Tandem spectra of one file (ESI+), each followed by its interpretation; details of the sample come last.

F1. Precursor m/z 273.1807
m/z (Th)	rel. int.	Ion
107.0492	2	C7H7O+
110.0964	1	C7H12N+
111.0805	1	C7H11O+
112.1121	2	C7H14N+
116.0706	6	C5H10NO2+
118.0863	9	C5H12NO2+
121.0649	3	C8H9O+
128.1070	7	C7H14NO+
130.0863	20	C6H12NO2+
130.1229	2	C7H16NO+
158.0812	5	C7H12NO3+
174.1125	5	C8H16NO3+ (loss of C5H9NO)
176.0918	8	C7H14NO4+ (loss of C6H11N)
192.1382	4	C12H18NO+ (loss of CH7NO3)
210.1489	5	C12H20NO2+ (loss of CH5NO2)
227.1755	16	C12H23N2O2+ (loss of CH2O2)
228.1788	1
232.0999	2
238.1437	7	C13H20NO3+ (loss of H2O + NH3)
255.1700	2	C13H23N2O3+ (loss of H2O)
256.1544	7	C13H22NO4+ (loss of NH3)
273.1809	100	C13H25N2O4+ (precursor)
Interpretation: C13H25N2O4+; most likely C13H24N2O4 as [M+H]+. No structure assigned. (p = 0.92). tR 147 s.
Ranked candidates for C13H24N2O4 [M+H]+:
- CCC=CCC(N)C(O)C(=O)NC(C(=O)O)C(C)C (in silico) (0.11)
- none of these (0.89)

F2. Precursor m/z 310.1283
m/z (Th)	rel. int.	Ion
198.0760	4
233.0809	4	C13H13O4+ (loss of C2H7NO2)
274.1074	43	C15H16NO4+ (loss of 2 H2O)
275.0913	12	C15H15O5+ (loss of H2O + NH3)
275.1104	4
292.1180	100	C15H18NO5+ (loss of H2O)
293.1018	38	C15H17O6+ (loss of NH3)
293.1208	9
294.1053	4
310.1285	25	C15H20NO6+ (precursor)
Interpretation: C15H20NO6+; most likely C15H19NO6 as [M+H]+. No structure assigned. (p = 0.97). tR 124 s.

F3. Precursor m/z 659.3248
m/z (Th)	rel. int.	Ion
116.0707	21	C5H10NO2+
183.1493	100	C10H19N2O+
205.1185	10	C8H17N2O4+
211.1442	78	C11H19N2O2+
212.1476	4
213.0869	5	C9H13N2O4+
227.0662	4	C9H11N2O5+
245.0771	26
310.2129	33	C16H28N3O3+
313.1389	7	C14H21N2O6+
324.1190	58	C14H18N3O6+
326.1713	11	C15H24N3O5+
342.1297	50
409.2086	43
410.2118	5
413.0326	6
415.2552	32
427.2187	26
437.2030	25
455.2137	34
456.2163	4
554.2821	23	C25H40N5O9+
Interpretation: C28H47N6O12+; most likely C28H46N6O12 as [M+H]+. No structure assigned. (p = 1.00). tR 119 s.

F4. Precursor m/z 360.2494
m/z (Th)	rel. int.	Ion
116.0706	7	C5H10NO2+
118.0863	100	C5H12NO2+
130.0863	63	C6H12NO2+
158.0813	32	C7H12NO3+
166.0977	3
174.0874	4	C6H12N3O3+
188.0707	3
201.1234	12	C9H17N2O3+
215.1755	14	C11H23N2O2+
217.1337	42
217.1548	15	C10H21N2O3+
218.1372	4
225.1597	5	C12H21N2O2+
229.1185	3
243.1704	39	C12H23N2O3+
245.1286	16
257.1497	4	C12H21N2O4+
261.1810	18	C12H25N2O4+ (loss of C5H9NO)
263.1393	5
275.1602	7	C12H23N2O5+ (loss of C5H11N)
300.1347	4
360.2495	69	C17H34N3O5+ (precursor)
Interpretation: C17H34N3O5+; most likely C17H33N3O5 as [M+H]+. No structure assigned. (p = 0.97). tR 156 s.

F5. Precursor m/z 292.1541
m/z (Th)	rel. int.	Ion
111.0804	8	C7H11O+
116.0706	8	C5H10NO2+
120.0808	100	C8H10N+
121.0649	27	C8H9O+
132.0845	9
135.0805	10	C9H11O+
136.0758	16	C8H10NO+
137.0962	7	C9H13O+
139.0754	20	C8H11O2+
152.0706	6	C8H10NO2+
173.0966	6	C12H13O+
174.0762	8	C7H12NO4+
180.0657	13	C9H10NO3+
187.1117	9	C13H15O+
198.0759	7	C9H12NO4+ (loss of C7H10)
215.1068	24	C14H15O2+ (loss of C2H7NO2)
229.1228	10	C15H17O2+ (loss of CH5NO2)
256.1332	14	C16H18NO2+ (loss of 2 H2O)
257.1172	16	C16H17O3+ (loss of H2O + NH3)
274.1436	33	C16H20NO3+ (loss of H2O)
275.1279	11	C16H19O4+ (loss of NH3)
292.1539	99	C16H22NO4+ (precursor)
Interpretation: The ion is C16H22NO4+. (p = 0.99). tR 118 s.

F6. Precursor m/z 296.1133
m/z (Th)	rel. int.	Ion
120.0809	5	C8H10N+
129.0659	4
130.0500	65	C5H8NO3+
131.0492	9	C9H7O+
131.0535	6
136.0758	3
141.0546	4	C7H9O3+
147.0763	5
166.0864	22	C9H12NO2+
167.0897	3
204.0657	5	C11H10NO3+ (loss of C3H8O3)
219.0654	8	C12H11O4+ (loss of C2H7NO2)
222.0762	7	C11H12NO4+ (loss of C3H6O2)
237.0760	4	C12H13O5+ (loss of C2H5NO)
240.0869	4	C11H14NO5+ (loss of C3H4O)
260.0919	56	C14H14NO4+ (loss of 2 H2O)
261.0759	12	C14H13O5+ (loss of H2O + NH3)
261.0956	7
278.1024	100	C14H16NO5+ (loss of H2O)
279.0864	43	C14H15O6+ (loss of NH3)
279.1053	7
296.1130	74	C14H18NO6+ (precursor)
Interpretation: C14H18NO6+; most likely C14H17NO6 as [M+H]+. No structure assigned. (p = 0.92). tR 114 s.

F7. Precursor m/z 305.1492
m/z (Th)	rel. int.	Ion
112.0758	100	C6H10NO+
117.0005	3
189.0218	3
208.0970	16	C11H14NO3+ (loss of C5H7NO)
259.1444	10	C15H19N2O2+ (loss of CH2O2)
287.1389	5	C16H19N2O3+ (loss of H2O)
305.1495	66	C16H21N2O4+ (precursor)
Interpretation: C16H21N2O4+; most likely C16H20N2O4 as [M+H]+. No structure assigned. Class: Carboxylic acids and derivatives. (p = 0.96). tR 122 s.
Ranked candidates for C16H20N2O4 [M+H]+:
- CC(=O)N1CCCC1C(=O)NC(Cc1ccccc1)C(=O)O (0.23)
- CC(=O)NC(Cc1ccccc1)C(=O)N1CCCC1C(=O)O (0.04)
- none of these (0.73)

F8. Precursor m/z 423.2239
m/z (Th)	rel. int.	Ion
120.0808	100	C8H10N+
121.0841	4
130.0499	15	C5H8NO3+
130.0863	3
147.0764	48	C5H11N2O3+
249.1597	6	C14H21N2O2+
277.1547	7	C15H21N2O3+
423.2236	14	C20H31N4O6+ (precursor)
Interpretation: C20H31N4O6+; most likely C20H30N4O6 as [M+H]+. No structure assigned. (p = 1.00). tR 123 s.

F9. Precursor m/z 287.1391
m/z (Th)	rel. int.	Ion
156.0769	3
174.0874	12
182.1177	3
210.1126	19	C11H16NO3+ (loss of C5H3N)
224.1282	3
227.1391	11
251.1182	4
251.1388	3
252.1231	15
269.1286	100	C16H17N2O2+ (loss of H2O)
269.1490	8
270.1328	9
287.1392	59	C16H19N2O3+ (precursor)
Interpretation: Ion formula probably C16H19N2O3+. (p = 0.69). tR 129 s.
Ranked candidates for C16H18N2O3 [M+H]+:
- OCC(O)C(O)CCc1nccc2c1[nH]c1ccccc12 (in silico) (0.12)
- Epiisopiloturine, Cn1cnc(CC2COC(=O)C2C(O)c2ccccc2)c1 (0.05)
- Pilosine, Cn1cncc1CC1COC(=O)C1C(O)c1ccccc1 (0.04)
- none of these (0.79)

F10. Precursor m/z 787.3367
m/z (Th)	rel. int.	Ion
214.1663	5	C9H20N5O+
251.1027	7
258.1562	15	C10H20N5O3+
276.0980	6
293.1245	32
350.1825	31
376.1619	4
394.1724	100
395.1756	10
412.1826	4
433.2195	5
446.1937	13
447.1970	4
477.2097	4
495.2200	18
651.3214	5
770.3109	4
787.3369	10	C34H47N10O12+ (precursor)
Interpretation: The ion is C34H47N10O12+. (p = 0.95). tR 146 s.

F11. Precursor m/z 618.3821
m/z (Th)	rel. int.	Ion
100.0393	11	C4H6NO2+
147.0441	8	C9H7O2+
175.0715	11	C6H11N2O4+
183.1128	6	C9H15N2O2+
201.1234	100	C9H17N2O3+
214.1075	11	C10H16NO4+
231.1340	20	C10H19N2O4+
282.1127	6	C17H16NO3+
283.1292	12
300.1555	25
310.1076	7
319.2341	49	C14H31N4O4+
341.1860	11
342.1896	5
369.1807	5
401.2396	53	C18H33N4O6+
402.2433	6
418.2659	7	C18H36N5O6+
500.2725	5	C22H38N5O8+
519.3501	12	C23H47N6O7+ (loss of C4H5NO2)
558.2450	6
618.3829	76	C27H52N7O9+ (precursor)
Interpretation: C27H52N7O9+; most likely C27H51N7O9 as [M+H]+. No structure assigned. (p = 0.95). tR 129 s.
Ranked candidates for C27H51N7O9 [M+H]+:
- NCCCCCN(O)C(=O)CCC(=O)NCCCCCN(O)C(=O)CCC(=O)NCCCCCN(O)C(=O)CCC(N)=O (in silico) (0.13)
- none of these (0.87)

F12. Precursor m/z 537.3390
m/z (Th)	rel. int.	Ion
100.1122	9	C6H14N+
116.0706	5	C5H10NO2+
120.0808	7	C8H10N+
121.0647	9	C8H9O+
123.0916	3
129.1023	27	C6H13N2O+
169.1334	4	C9H17N2O+
180.0765	3
197.1284	4
213.1237	9	C10H17N2O3+
226.1551	100	C11H20N3O2+
227.1589	6
237.0986	5	C10H13N4O3+
243.1493	30	C15H19N2O+
244.1524	8
244.1656	3
249.1443	3
341.2185	40	C16H29N4O4+
404.2219	5
537.3390	21	C26H45N6O6+ (precursor)
Interpretation: C26H45N6O6+; most likely C26H44N6O6 as [M+H]+. No structure assigned. Class: Polypeptides. (p = 0.94). tR 160 s.
Ranked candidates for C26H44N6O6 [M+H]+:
- CC(C)C(NC(=O)C1CCCN1)C(=O)N1CCCC1C(=O)NC(CCCCN)C(=O)N1CCCC1C(=O)O (in silico) (0.17)
- none of these (0.83)

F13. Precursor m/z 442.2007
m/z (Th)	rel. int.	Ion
120.0808	100	C8H10N+
121.0841	5
166.0533	63	C5H12NO3S+
213.1234	9	C10H17N2O3+
249.1599	7	C14H21N2O2+
265.1217	4
277.1548	10	C15H21N2O3+
378.2025	11	C19H28N3O5+ (loss of CH4OS)
442.2007	29	C20H32N3O6S+ (precursor)
Interpretation: C20H32N3O6S+; most likely C20H31N3O6S as [M+H]+. No structure assigned. (p = 0.99). tR 126 s.
Ranked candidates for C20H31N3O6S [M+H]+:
- CC(C)C(NC(=O)C(O)C(N)Cc1ccccc1)C(=O)NC(CCS(C)=O)C(=O)O (in silico) (0.12)
- none of these (0.88)

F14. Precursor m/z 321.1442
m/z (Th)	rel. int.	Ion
112.0757	5	C6H10NO+
130.0499	71	C5H8NO3+
139.0867	4	C7H11N2O+
140.0706	100	C7H10NO2+
141.0739	4
167.0816	4
174.0873	3
185.0922	38	C8H13N2O3+
186.0762	7	C8H12NO4+
203.1026	28	C8H15N2O4+
303.1338	5	C16H19N2O4+ (loss of H2O)
Interpretation: Level 3: related to the [M+H]+ ion of Phenylacetylglutamine, NC(=O)CCC(NC(=O)Cc1ccccc1)C(=O)O, with +C3H4O (+56.0262 Da). Ion C16H21N2O5+, neutral C16H20N2O5. The scaffold is a hypothesis. tR 147 s.

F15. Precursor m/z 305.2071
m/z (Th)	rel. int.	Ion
114.1278	100	C7H16N+
115.1311	4
116.0707	12	C5H10NO2+
134.0813	3
174.0762	57	C7H12NO4+
190.1439	6	C9H20NO3+
287.1967	9	C14H27N2O4+ (loss of H2O)
305.2073	27	C14H29N2O5+ (precursor)
Interpretation: C14H29N2O5+; most likely C14H28N2O5 as [M+H]+. No structure assigned. (p = 0.98). tR 141 s.

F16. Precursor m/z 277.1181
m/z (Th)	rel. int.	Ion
113.0710	35	C5H9N2O+
114.0550	38	C5H8NO2+
115.0866	24	C5H11N2O+
118.0651	8	C8H8N+
131.0817	4
136.0757	7	C8H10NO+
159.0765	100	C6H11N2O3+
160.0798	3
177.0870	9	C6H13N2O4+
Interpretation: The ion is C14H17N2O4+. (p = 0.94). tR 124 s.

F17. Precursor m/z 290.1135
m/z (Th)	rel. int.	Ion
101.0710	5	C4H9N2O+
129.0658	60	C5H9N2O2+
130.0499	14	C5H8NO3+
144.0444	100	C9H6NO+
145.0477	5
147.0763	40	C5H11N2O3+
Interpretation: C14H16N3O4+; most likely C14H15N3O4 as [M+H]+. No structure assigned. (p = 0.99). tR 123 s.
Ranked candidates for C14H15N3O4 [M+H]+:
- 5-amino-2-(1H-indole-3-carbonylamino)-5-oxopentanoic acid, NC(=O)CCC(NC(=O)c1c[nH]c2ccccc12)C(=O)O (in silico) (0.15)
- none of these (0.85)

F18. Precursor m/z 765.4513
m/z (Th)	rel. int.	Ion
129.1023	23	C6H13N2O+
169.1337	9	C9H17N2O+
197.1286	7	C10H17N2O2+
213.1236	8	C10H17N2O3+
226.1552	100	C11H20N3O2+
227.1590	4
229.1187	4
326.1714	13
341.2186	46
342.2225	3
390.2144	4
422.2761	4
537.3397	20
650.4246	7	C32H56N7O7+
765.4513	26	C36H61N8O10+ (precursor)
Interpretation: C36H61N8O10+; most likely C36H60N8O10 as [M+H]+. No structure assigned. (p = 0.97). tR 158 s.

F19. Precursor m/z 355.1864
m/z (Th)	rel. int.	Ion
118.0652	4	C8H8N+
139.0866	5	C7H11N2O+
162.0550	39	C9H8NO2+
167.0816	9	C8H11N2O2+
194.1176	17	C11H16NO2+
198.0761	4	C9H12NO4+
211.1442	96	C11H19N2O2+
212.1282	12	C11H18NO3+
212.1477	5
221.1286	11	C12H17N2O2+
223.1442	13	C12H19N2O2+
235.1081	5	C12H15N2O3+
289.1543	5	C16H21N2O3+ (loss of CH6O3)
307.1653	7	C16H23N2O4+ (loss of CH4O2)
309.1809	82	C16H25N2O4+ (loss of CH2O2)
310.1842	6
319.1654	100	C17H23N2O4+ (loss of 2 H2O)
320.1684	9
337.1760	20	C17H25N2O5+ (loss of H2O)
355.1865	95	C17H27N2O6+ (precursor)
Interpretation: The ion is C17H27N2O6+. (p = 0.97). tR 145 s.

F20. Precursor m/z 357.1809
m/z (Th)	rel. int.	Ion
116.0707	3
148.1121	3
164.1071	100	C10H14NO+
165.1104	5
181.0761	17	C12H9N2+
226.1187	10
357.1805	6	C20H25N2O4+ (precursor)
Interpretation: C20H25N2O4+; most likely C20H24N2O4 as [M+H]+. No structure assigned. (p = 0.93). tR 133 s.
Ranked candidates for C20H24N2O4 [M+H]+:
- CN(C)C(Cc1ccc(O)cc1)C(=O)NC(Cc1ccccc1)C(=O)O (in silico) (0.20)
- none of these (0.80)

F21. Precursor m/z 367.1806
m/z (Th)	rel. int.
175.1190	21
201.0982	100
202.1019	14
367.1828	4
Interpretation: No annotation. tR 121 s.

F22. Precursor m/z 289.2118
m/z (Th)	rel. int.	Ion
129.1022	100	C6H13N2O+
130.0499	14	C5H8NO3+
130.0652	21	C9H8N+
130.0863	22	C6H12NO2+
130.1227	5	C7H16NO+
131.0685	6
132.1019	46	C6H14NO2+
147.1128	30	C6H15N2O2+
155.0815	6	C7H11N2O2+
158.0448	7	C6H8NO4+
161.0920	5	C6H13N2O3+
169.0859	7
189.1234	3
201.1235	3
208.1694	5	C13H22NO+ (loss of CH7NO3)
226.1805	4
235.1806	6	C14H23N2O+ (loss of 3 H2O)
253.1911	17	C14H25N2O2+ (loss of 2 H2O)
270.1238	11
271.1276	8
271.2016	24	C14H27N2O3+ (loss of H2O)
289.2122	88	C14H29N2O4+ (precursor)
Interpretation: C14H29N2O4+; most likely C14H28N2O4 as [M+H]+. No structure assigned. Class: Carboxylic acids and derivatives. (p = 0.97). tR 119 s.
Ranked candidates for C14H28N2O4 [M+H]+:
- CCCCCC(O)CC(=O)NC(CCCCN)C(=O)O (in silico) (0.17)
- none of these (0.83)

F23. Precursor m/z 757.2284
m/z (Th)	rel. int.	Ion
157.0609	8	C6H9N2O3+
179.0338	16	C9H7O4+
229.0501	8	C13H9O4+
236.0556	21	C11H10NO5+
238.0712	18	C11H12NO5+
247.0602	16	C13H11O5+
265.0707	18	C13H13O6+
266.0660	100	C12H12NO6+
267.0694	7
283.0813	26	C13H15O7+
288.0869	9	C15H14NO5+
290.0665	12	C14H12NO6+
306.0966	10
316.0816	22	C16H14NO6+
331.1153	6
334.0923	37	C16H16NO7+
335.0868	8
352.1032	14	C16H18NO8+
370.1136	62	C16H20NO9+
371.1093	8
403.1136	11
439.1347	15
Interpretation: Best formula C25H45N2O22P as [M+H]+; not identified further. tR 116 s.

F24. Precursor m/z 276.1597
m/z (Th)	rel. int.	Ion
121.0649	27	C8H9O+
123.0806	8	C8H11O+
132.0114	12
137.0598	8	C8H9O2+
138.0551	16	C7H8NO2+
140.0707	100	C7H10NO2+
141.0546	10	C7H9O3+
154.0863	14	C8H12NO2+
171.1169	10	C13H15+
182.0813	75	C9H12NO3+ (loss of C7H10)
199.1118	12	C14H15O+ (loss of C2H7NO2)
200.0918	38
217.0861	14	C13H13O3+ (loss of C3H9N)
217.1225	14	C14H17O2+ (loss of C2H5NO)
231.1132	8
241.1224	9	C16H17O2+ (loss of H2O + NH3)
248.1646	25	C15H22NO2+ (loss of CO)
258.1124	28
258.1490	35	C16H20NO2+ (loss of H2O)
259.0966	25
259.1328	16	C16H19O3+ (loss of NH3)
276.1595	70	C16H22NO3+ (precursor)
Interpretation: The ion is C16H22NO3+. (p = 0.99). tR 160 s.

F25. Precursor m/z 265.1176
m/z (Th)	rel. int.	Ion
107.0492	3
129.0659	17	C5H9N2O2+
130.0499	100	C5H8NO3+
136.0757	21	C8H10NO+
147.0764	15	C5H11N2O3+
182.0813	3
224.1165	3
265.1172	3	C13H17N2O4+ (precursor)
Interpretation: [M+H]+ of Phenylacetylglutamine (C13H16N2O4); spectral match. C(CC(N)=O)C(NC(=O)Cc1ccccc1)C(=O)O A positional isomer or stereoisomer could give the same spectrum. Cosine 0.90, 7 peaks. tR 122 s.

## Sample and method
Species: Streptomyces sp.
Acquired on: Q Exactive
Sample: time: 14 days; medium: ISP-2 agar; extract: methanol; material: culture extract; method: C18 reversed phase, positive mode DDA, Q Exactive
Title: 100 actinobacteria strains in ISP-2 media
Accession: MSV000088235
